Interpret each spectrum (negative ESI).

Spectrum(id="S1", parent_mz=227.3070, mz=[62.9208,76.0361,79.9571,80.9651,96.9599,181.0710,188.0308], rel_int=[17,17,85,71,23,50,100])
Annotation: No confident match or formula. tR 4.0 min. Energy setting: 30.

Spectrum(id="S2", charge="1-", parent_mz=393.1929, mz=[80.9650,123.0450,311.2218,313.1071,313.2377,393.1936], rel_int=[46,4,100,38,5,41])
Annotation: The ion is C18H33O7S-. Estimated probability 0.96. tR 4.0 min. Energy setting: 30.
Peak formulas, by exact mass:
  80.9650 = HO3S-
  311.2218 = C18H31O4- (loss of H2O3S)
  313.2377 = C18H33O4- (loss of SO3)
  393.1936 = precursor

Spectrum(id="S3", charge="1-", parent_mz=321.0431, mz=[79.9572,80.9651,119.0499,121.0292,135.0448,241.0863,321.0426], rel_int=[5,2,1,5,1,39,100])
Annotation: The ion is C15H13O6S-. Estimated probability 1.00. tR 4.0 min. Energy setting: 30.
Peak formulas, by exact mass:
  80.9651 = HO3S-
  121.0292 = C7H5O2-
  241.0863 = C15H13O3- (loss of SO3)
  321.0426 = precursor

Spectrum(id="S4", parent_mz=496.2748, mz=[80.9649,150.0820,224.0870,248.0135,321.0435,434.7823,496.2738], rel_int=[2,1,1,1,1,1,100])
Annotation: Unknown. tR 4.0 min. Energy setting: 30.

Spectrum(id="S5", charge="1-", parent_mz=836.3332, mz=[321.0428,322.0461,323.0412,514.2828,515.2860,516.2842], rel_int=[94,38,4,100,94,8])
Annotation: Unassigned. tR 4.0 min. Energy setting: 30.

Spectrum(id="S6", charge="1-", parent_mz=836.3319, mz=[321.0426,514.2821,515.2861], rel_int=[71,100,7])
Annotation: No confident match or formula. tR 4.0 min. Energy setting: 30.

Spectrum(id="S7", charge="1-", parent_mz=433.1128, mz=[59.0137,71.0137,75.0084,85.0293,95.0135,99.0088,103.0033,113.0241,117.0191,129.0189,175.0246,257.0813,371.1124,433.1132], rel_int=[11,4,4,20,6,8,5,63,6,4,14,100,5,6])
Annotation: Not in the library, but it fragments like Chrysophanol glucuronide (Cc1cc(O)c2c(c1)C(=O)c1cccc(OC3OC(C(=O)O)C(O)C(O)C3O)c1C2=O) offset by +4.0313 = +H4. Ion C21H21O10-, neutral C21H22O10. Most simply four more hydrogens, position undetermined. Treat the relationship as a lead only. tR 4.0 min. Energy setting: 30.
Peak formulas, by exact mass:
  59.0137 = C2H3O2-
  71.0137 = C3H3O2-
  75.0084 = C2H3O3-
  85.0293 = C4H5O2-
  95.0135 = C5H3O2-
  99.0088 = C4H3O3-
  103.0033 = C3H3O4-
  113.0241 = C5H5O3-
  117.0191 = C4H5O4-
  129.0189 = C5H5O4-
  175.0246 = C6H7O6-
  257.0813 = C15H13O4-
  433.1132 = precursor

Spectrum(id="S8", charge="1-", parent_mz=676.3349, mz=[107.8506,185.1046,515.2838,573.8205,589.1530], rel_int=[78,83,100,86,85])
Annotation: No annotation. tR 4.0 min. Energy setting: 30.

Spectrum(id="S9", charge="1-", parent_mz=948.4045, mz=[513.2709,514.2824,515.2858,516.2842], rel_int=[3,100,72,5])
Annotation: Not annotated. tR 4.0 min. Energy setting: 30.

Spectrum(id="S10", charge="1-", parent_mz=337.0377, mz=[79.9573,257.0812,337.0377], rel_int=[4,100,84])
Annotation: C15H13O7S-; most likely C15H14O7S as [M-H]-. No structure assigned. Estimated probability 0.98. tR 4.1 min. Energy setting: 30.
Peak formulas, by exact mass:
  257.0812 = C15H13O4- (loss of SO3)
  337.0377 = precursor

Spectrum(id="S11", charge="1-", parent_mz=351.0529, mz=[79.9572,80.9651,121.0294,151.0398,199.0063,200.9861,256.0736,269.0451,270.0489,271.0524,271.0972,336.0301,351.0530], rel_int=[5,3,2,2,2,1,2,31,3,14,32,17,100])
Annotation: C16H15O7S-; most likely C16H16O7S as [M-H]-. No structure assigned. Estimated probability 0.92. tR 4.1 min. Energy setting: 30.
Peak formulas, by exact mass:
  80.9651 = HO3S-
  121.0294 = C7H5O2-
  151.0398 = C8H7O3-
  199.0063 = C8H7O4S-
  269.0451 = C15H9O5- (loss of CH6O2S)
  271.0972 = C16H15O4- (loss of SO3)
  336.0301 = C15H12O7S-•
  351.0530 = precursor

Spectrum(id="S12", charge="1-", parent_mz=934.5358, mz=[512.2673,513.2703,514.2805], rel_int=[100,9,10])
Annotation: Unassigned. tR 4.1 min. Energy setting: 30.

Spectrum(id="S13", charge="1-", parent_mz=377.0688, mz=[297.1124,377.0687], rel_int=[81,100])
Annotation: C18H17O7S-; most likely C18H18O7S as [M-H]-. No structure assigned. Estimated probability 0.96. tR 4.1 min. Energy setting: 30.
Peak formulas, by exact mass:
  297.1124 = C18H17O4- (loss of SO3)
  377.0687 = precursor

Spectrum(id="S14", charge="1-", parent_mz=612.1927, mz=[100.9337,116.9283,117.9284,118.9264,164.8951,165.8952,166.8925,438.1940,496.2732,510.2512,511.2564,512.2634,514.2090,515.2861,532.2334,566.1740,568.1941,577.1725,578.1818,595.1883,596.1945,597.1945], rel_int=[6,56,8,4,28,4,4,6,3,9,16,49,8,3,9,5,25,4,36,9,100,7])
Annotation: Unassigned. tR 4.1 min. Energy setting: 30.

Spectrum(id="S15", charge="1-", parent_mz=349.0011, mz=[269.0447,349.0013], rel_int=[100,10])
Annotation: C15H9O8S-; most likely C15H10O8S as [M-H]-. No structure assigned. Estimated probability 0.96. tR 4.1 min. Energy setting: 30.
Peak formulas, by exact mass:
  269.0447 = C15H9O5- (loss of SO3)
  349.0013 = precursor

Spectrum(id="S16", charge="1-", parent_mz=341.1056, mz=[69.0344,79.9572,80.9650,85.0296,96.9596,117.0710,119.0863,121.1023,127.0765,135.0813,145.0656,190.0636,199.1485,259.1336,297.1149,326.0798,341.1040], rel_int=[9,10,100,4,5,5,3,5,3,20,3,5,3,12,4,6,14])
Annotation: C16H21O6S-; most likely C16H22O6S as [M-H]-. No structure assigned. Estimated probability 0.98. tR 4.2 min. Energy setting: 30.
Peak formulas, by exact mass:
  69.0344 = C4H5O-
  80.9650 = HO3S-
  85.0296 = C4H5O2-
  96.9596 = HO4S-
  117.0710 = C9H9-
  121.1023 = C9H13-
  135.0813 = C9H11O-
  259.1336 = C16H19O3- (loss of H2O3S)
  341.1040 = precursor

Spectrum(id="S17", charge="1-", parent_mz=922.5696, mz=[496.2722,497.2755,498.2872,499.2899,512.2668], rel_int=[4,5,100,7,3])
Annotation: Unassigned. tR 4.2 min. Energy setting: 30.

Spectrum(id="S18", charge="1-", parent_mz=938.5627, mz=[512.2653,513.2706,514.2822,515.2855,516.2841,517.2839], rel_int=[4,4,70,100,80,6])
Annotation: Not annotated. tR 4.2 min. Energy setting: 30.

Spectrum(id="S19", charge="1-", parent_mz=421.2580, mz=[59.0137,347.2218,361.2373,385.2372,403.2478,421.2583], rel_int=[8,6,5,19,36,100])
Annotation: The ion is C24H37O6-. Estimated probability 0.99. tR 4.2 min. Energy setting: 30.
Peak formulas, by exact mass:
  59.0137 = C2H3O2-
  347.2218 = C21H31O4- (loss of C3H6O2)
  361.2373 = C22H33O4- (loss of C2H4O2)
  385.2372 = C24H33O4- (loss of 2 H2O)
  403.2478 = C24H35O5- (loss of H2O)
  421.2583 = precursor

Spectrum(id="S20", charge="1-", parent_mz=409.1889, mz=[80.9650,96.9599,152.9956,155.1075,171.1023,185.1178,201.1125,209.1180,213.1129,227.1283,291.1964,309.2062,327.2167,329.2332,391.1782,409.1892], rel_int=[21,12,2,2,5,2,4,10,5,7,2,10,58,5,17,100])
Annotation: The ion is C18H33O8S-. Class: Fatty Acyls. Estimated probability 0.99. tR 4.2 min. Energy setting: 30.
Peak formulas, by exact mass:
  80.9650 = HO3S-
  96.9599 = HO4S-
  171.1023 = C9H15O3-
  201.1125 = C10H17O4-
  209.1180 = C12H17O3-
  213.1129 = C11H17O4-
  227.1283 = C12H19O4-
  309.2062 = C18H29O4- (loss of H4O4S)
  327.2167 = C18H31O5- (loss of H2O3S)
  329.2332 = C18H33O5- (loss of SO3)
  391.1782 = C18H31O7S- (loss of H2O)
  409.1892 = precursor

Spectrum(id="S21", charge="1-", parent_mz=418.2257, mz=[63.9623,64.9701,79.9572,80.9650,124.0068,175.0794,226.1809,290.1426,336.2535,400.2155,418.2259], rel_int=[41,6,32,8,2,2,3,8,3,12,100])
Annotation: C20H36NO6S-; most likely C20H37NO6S as [M-H]-. No structure assigned. Estimated probability 0.86. tR 4.2 min. Energy setting: 30.
Peak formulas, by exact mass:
  64.9701 = HO2S-
  80.9650 = HO3S-
  124.0068 = C2H6NO3S-
  226.1809 = C13H24NO2-
  290.1426 = C13H24NO4S-
  336.2535 = C20H34NO3- (loss of H2O3S)
  400.2155 = C20H34NO5S- (loss of H2O)
  418.2259 = precursor

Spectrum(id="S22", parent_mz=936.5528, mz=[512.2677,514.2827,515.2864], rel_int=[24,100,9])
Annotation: Unknown. tR 4.2 min. Energy setting: 30.

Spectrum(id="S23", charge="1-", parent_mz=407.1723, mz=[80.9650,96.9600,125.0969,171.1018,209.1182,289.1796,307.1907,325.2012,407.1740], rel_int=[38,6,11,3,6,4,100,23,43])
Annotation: The ion is C18H31O8S-. Estimated probability 0.92. tR 4.3 min. Energy setting: 30.
Peak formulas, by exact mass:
  80.9650 = HO3S-
  96.9600 = HO4S-
  125.0969 = C8H13O-
  209.1182 = C12H17O3-
  307.1907 = C18H27O4- (loss of H4O4S)
  325.2012 = C18H29O5- (loss of H2O3S)
  407.1740 = precursor

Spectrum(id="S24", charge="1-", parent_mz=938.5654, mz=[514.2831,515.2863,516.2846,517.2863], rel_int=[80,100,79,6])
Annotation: No confident match or formula. tR 4.3 min. Energy setting: 30.

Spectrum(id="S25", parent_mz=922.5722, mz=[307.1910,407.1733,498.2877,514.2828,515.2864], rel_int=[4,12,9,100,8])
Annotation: No annotation. tR 4.3 min. Energy setting: 30.

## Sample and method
Organism or sample type: Mus musculus
Mass spectrometer: Thermo Orbitrap Exploris 120
Study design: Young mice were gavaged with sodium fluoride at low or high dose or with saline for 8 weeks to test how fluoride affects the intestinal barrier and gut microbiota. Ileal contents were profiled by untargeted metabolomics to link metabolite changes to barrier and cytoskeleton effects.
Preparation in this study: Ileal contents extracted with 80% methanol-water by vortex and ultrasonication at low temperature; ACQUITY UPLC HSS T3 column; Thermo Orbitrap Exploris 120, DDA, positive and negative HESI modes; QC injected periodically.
Dose: 24 mg/kg
Material: ileal contents
Strain: C57BL/6J
Time: 8 weeks
Treatment: sodium fluoride (gavage)
Extract: 80% methanol-water
Title: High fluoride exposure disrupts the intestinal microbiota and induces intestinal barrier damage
